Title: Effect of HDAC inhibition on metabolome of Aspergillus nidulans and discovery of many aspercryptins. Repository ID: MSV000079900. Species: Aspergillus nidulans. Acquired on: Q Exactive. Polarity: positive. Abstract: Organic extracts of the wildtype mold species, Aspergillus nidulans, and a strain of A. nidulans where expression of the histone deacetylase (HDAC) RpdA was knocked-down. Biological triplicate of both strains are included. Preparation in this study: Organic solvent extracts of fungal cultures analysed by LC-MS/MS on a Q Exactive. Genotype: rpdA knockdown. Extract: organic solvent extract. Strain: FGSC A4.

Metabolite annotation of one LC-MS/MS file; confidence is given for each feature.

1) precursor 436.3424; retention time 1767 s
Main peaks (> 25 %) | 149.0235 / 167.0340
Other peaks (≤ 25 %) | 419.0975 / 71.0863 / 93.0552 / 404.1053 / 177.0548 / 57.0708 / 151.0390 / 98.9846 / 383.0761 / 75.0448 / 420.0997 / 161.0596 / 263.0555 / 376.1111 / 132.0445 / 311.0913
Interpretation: The ion is C26H46NO4+. Estimated probability 0.91.
Fragment ions: m/z 177.0548 C10H9O3+ | m/z 167.0340 C8H7O4+ | m/z 161.0596 C10H9O2+ | m/z 151.0390 C8H7O3+ | m/z 149.0235 C8H5O3+ | m/z 93.0552 C3H9O3+ | m/z 75.0448 C3H7O2+ | m/z 71.0863 C5H11+ | m/z 57.0708 C4H9+

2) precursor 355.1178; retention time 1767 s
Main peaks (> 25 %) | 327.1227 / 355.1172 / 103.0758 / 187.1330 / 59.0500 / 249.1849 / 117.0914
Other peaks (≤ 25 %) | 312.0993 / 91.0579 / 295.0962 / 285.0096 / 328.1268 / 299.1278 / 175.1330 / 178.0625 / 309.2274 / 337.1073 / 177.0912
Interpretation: Ion C20H19O6+, likely [M+H]+ of C20H18O6; structure open. Estimated probability 0.95.
Fragment ions: m/z 355.1172 precursor | m/z 337.1073 C20H17O5+ (H2O lost) | m/z 327.1227 C19H19O5+ (CO lost) | m/z 312.0993 C18H16O5+• | m/z 299.1278 C18H19O4+ (C2O2 lost) | m/z 295.0962 C18H15O4+ (C2H4O2 lost) | m/z 177.0912 C11H13O2+ | m/z 103.0758 C5H11O2+ | m/z 59.0500 C3H7O+

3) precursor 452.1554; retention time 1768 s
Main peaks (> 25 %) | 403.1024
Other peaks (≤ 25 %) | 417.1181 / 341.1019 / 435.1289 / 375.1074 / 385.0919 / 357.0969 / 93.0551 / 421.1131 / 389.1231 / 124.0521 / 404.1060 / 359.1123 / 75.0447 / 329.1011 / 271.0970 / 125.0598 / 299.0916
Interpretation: Ion C21H26NO10+, likely [M+NH4]+ of C21H22O10; structure open. Estimated probability 1.00.
Fragment ions: m/z 435.1289 C21H23O10+ (NH3 lost) | m/z 421.1131 C20H21O10+ (CH5N lost) | m/z 417.1181 C21H21O9+ (H2O + NH3 lost) | m/z 403.1024 C20H19O9+ (CH7NO lost) | m/z 389.1231 C20H21O8+ (CH5NO2 lost) | m/z 385.0919 C20H17O8+ (CH9NO2 lost) | m/z 375.1074 C19H19O8+ (C2H7NO2 lost) | m/z 357.0969 C19H17O7+ (C2H9NO3 lost) | m/z 341.1019 C19H17O6+ | m/z 93.0551 C3H9O3+

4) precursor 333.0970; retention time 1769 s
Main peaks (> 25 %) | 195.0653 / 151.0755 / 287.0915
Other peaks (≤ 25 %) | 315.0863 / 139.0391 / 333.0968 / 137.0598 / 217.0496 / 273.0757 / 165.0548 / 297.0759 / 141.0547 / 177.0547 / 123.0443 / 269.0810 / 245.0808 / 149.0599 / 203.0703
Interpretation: The ion is C17H17O7+. Estimated probability 1.00.
Fragment ions: m/z 333.0968 precursor | m/z 315.0863 C17H15O6+ (H2O lost) | m/z 297.0759 C17H13O5+ (2 H2O lost) | m/z 287.0915 C16H15O5+ (CH2O2 lost) | m/z 273.0757 C15H13O5+ (C2H4O2 lost) | m/z 269.0810 C16H13O4+ (CH2O2 + H2O lost) | m/z 245.0808 C14H13O4+ (C3H4O3 lost) | m/z 217.0496 C12H9O4+ | m/z 203.0703 C12H11O3+ | m/z 195.0653 C10H11O4+ | m/z 177.0547 C10H9O3+ | m/z 165.0548 C9H9O3+ | m/z 151.0755 C9H11O2+ | m/z 149.0599 C9H9O2+ | m/z 141.0547 C7H9O3+ | m/z 139.0391 C7H7O3+ | m/z 137.0598 C8H9O2+ | m/z 123.0443 C7H7O2+

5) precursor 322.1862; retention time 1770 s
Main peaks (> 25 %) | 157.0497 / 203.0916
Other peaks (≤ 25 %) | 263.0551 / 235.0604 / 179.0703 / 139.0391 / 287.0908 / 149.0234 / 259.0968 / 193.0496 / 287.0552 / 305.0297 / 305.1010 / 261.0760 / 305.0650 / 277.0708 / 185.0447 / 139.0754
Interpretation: Ion C14H28NO7+, likely [M+NH4]+ of C14H24O7; structure open. Estimated probability 0.92.
Fragment ions: m/z 203.0916 C9H15O5+ | m/z 157.0497 C7H9O4+ | m/z 149.0234 C8H5O3+ | m/z 139.0754 C8H11O2+ | m/z 139.0391 C7H7O3+

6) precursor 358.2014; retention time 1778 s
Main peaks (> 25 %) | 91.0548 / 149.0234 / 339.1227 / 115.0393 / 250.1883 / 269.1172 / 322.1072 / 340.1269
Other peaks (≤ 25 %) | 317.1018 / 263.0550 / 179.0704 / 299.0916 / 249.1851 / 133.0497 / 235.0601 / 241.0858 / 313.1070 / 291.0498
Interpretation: The ion is C21H28NO4+. Estimated probability 0.90.
Fragment ions: m/z 269.1172 C17H17O3+ (C4H11NO lost) | m/z 249.1851 C16H25O2+ | m/z 241.0858 C15H13O3+ | m/z 179.0704 C10H11O3+ | m/z 149.0234 C8H5O3+ | m/z 133.0497 C5H9O4+ | m/z 115.0393 C5H7O3+ | m/z 91.0548 C7H7+

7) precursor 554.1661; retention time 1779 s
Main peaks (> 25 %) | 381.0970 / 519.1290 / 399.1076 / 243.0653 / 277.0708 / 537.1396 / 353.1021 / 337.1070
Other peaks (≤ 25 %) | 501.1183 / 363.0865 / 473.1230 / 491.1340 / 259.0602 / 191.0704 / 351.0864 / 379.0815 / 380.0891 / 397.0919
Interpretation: Ion C28H28NO11+, likely [M+NH4]+ of C28H24O11; structure open. Estimated probability 0.98.
Fragment ions: m/z 537.1396 C28H25O11+ (NH3 lost) | m/z 519.1290 C28H23O10+ (H2O + NH3 lost) | m/z 501.1183 C28H21O9+ (2 H2O + NH3 lost) | m/z 491.1340 C27H23O9+ (CH5NO2 lost) | m/z 473.1230 C27H21O8+ (CH7NO3 lost) | m/z 399.1076 C21H19O8+ | m/z 397.0919 C21H17O8+ | m/z 381.0970 C21H17O7+ | m/z 379.0815 C21H15O7+ | m/z 363.0865 C21H15O6+ | m/z 353.1021 C20H17O6+ | m/z 351.0864 C20H15O6+ | m/z 337.1070 C20H17O5+ | m/z 277.0708 C14H13O6+ | m/z 259.0602 C14H11O5+ | m/z 243.0653 C14H11O4+ | m/z 191.0704 C11H11O3+

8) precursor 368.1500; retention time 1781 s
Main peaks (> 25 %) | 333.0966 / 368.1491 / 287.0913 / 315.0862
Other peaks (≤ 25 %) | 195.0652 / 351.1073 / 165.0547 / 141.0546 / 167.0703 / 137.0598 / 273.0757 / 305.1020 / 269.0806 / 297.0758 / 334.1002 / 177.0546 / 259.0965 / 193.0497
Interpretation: Unassigned.

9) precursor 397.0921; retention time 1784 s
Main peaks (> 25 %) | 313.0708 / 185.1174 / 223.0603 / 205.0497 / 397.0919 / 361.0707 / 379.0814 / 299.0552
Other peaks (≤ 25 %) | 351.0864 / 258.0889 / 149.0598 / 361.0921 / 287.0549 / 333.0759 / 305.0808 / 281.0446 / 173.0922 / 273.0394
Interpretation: The ion is C21H17O8+. Estimated probability 1.00.
Fragment ions: m/z 397.0919 precursor | m/z 379.0814 C21H15O7+ (H2O lost) | m/z 361.0707 C21H13O6+ (2 H2O lost) | m/z 351.0864 C20H15O6+ (CH2O2 lost) | m/z 333.0759 C20H13O5+ (CH2O2 + H2O lost) | m/z 313.0708 C17H13O6+ (C4H4O2 lost) | m/z 305.0808 C19H13O4+ (C2H4O4 lost) | m/z 299.0552 C16H11O6+ (C5H6O2 lost) | m/z 287.0549 C15H11O6+ | m/z 281.0446 C16H9O5+ | m/z 273.0394 C14H9O6+ | m/z 258.0889 C15H14O4+• | m/z 223.0603 C11H11O5+ | m/z 205.0497 C11H9O4+ | m/z 149.0598 C9H9O2+

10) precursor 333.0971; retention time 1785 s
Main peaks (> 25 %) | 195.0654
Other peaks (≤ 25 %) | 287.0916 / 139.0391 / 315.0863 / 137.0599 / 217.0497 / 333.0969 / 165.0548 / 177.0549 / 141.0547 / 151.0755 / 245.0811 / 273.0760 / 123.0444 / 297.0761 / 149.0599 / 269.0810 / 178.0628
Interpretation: The ion is C17H17O7+. Estimated probability 1.00.
Fragment ions: m/z 333.0969 precursor | m/z 315.0863 C17H15O6+ (H2O lost) | m/z 297.0761 C17H13O5+ (2 H2O lost) | m/z 287.0916 C16H15O5+ (CH2O2 lost) | m/z 273.0760 C15H13O5+ (C2H4O2 lost) | m/z 269.0810 C16H13O4+ (CH2O2 + H2O lost) | m/z 245.0811 C14H13O4+ (C3H4O3 lost) | m/z 217.0497 C12H9O4+ | m/z 195.0654 C10H11O4+ | m/z 177.0549 C10H9O3+ | m/z 165.0548 C9H9O3+ | m/z 151.0755 C9H11O2+ | m/z 149.0599 C9H9O2+ | m/z 141.0547 C7H9O3+ | m/z 139.0391 C7H7O3+ | m/z 137.0599 C8H9O2+ | m/z 123.0444 C7H7O2+

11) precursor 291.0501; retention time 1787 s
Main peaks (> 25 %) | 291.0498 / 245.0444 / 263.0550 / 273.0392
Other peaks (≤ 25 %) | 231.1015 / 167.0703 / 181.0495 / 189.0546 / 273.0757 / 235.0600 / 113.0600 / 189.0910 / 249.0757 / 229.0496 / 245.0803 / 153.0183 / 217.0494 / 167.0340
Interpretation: Ion C14H11O7+, likely [M+H]+ of C14H10O7; structure open. Estimated probability 0.81.
Fragment ions: m/z 291.0498 precursor | m/z 273.0392 C14H9O6+ (H2O lost) | m/z 263.0550 C13H11O6+ (CO lost) | m/z 245.0444 C13H9O5+ (CH2O2 lost) | m/z 235.0600 C12H11O5+ (C2O2 lost) | m/z 229.0496 C13H9O4+ (CH2O3 lost) | m/z 217.0494 C12H9O4+ (C2H2O3 lost) | m/z 189.0546 C11H9O3+ | m/z 167.0340 C8H7O4+ | m/z 153.0183 C7H5O4+

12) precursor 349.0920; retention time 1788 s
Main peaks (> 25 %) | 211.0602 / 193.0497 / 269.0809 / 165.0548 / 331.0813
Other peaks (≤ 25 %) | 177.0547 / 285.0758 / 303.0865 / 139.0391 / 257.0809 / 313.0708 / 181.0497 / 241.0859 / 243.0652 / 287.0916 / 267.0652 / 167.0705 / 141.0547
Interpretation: Ion C17H17O8+, likely [M+H]+ of C17H16O8; structure open. Estimated probability 0.84.
Fragment ions: m/z 331.0813 C17H15O7+ (H2O lost) | m/z 313.0708 C17H13O6+ (2 H2O lost) | m/z 303.0865 C16H15O6+ (CH2O2 lost) | m/z 287.0916 C16H15O5+ (CH2O3 lost) | m/z 285.0758 C16H13O5+ (CH2O2 + H2O lost) | m/z 269.0809 C16H13O4+ (CH4O4 lost) | m/z 267.0652 C16H11O4+ (CH6O4 lost) | m/z 257.0809 C15H13O4+ (C2H4O4 lost) | m/z 243.0652 C14H11O4+ | m/z 241.0859 C15H13O3+ | m/z 211.0602 C10H11O5+ | m/z 193.0497 C10H9O4+ | m/z 181.0497 C9H9O4+ | m/z 177.0547 C10H9O3+ | m/z 167.0705 C9H11O3+ | m/z 165.0548 C9H9O3+ | m/z 141.0547 C7H9O3+ | m/z 139.0391 C7H7O3+
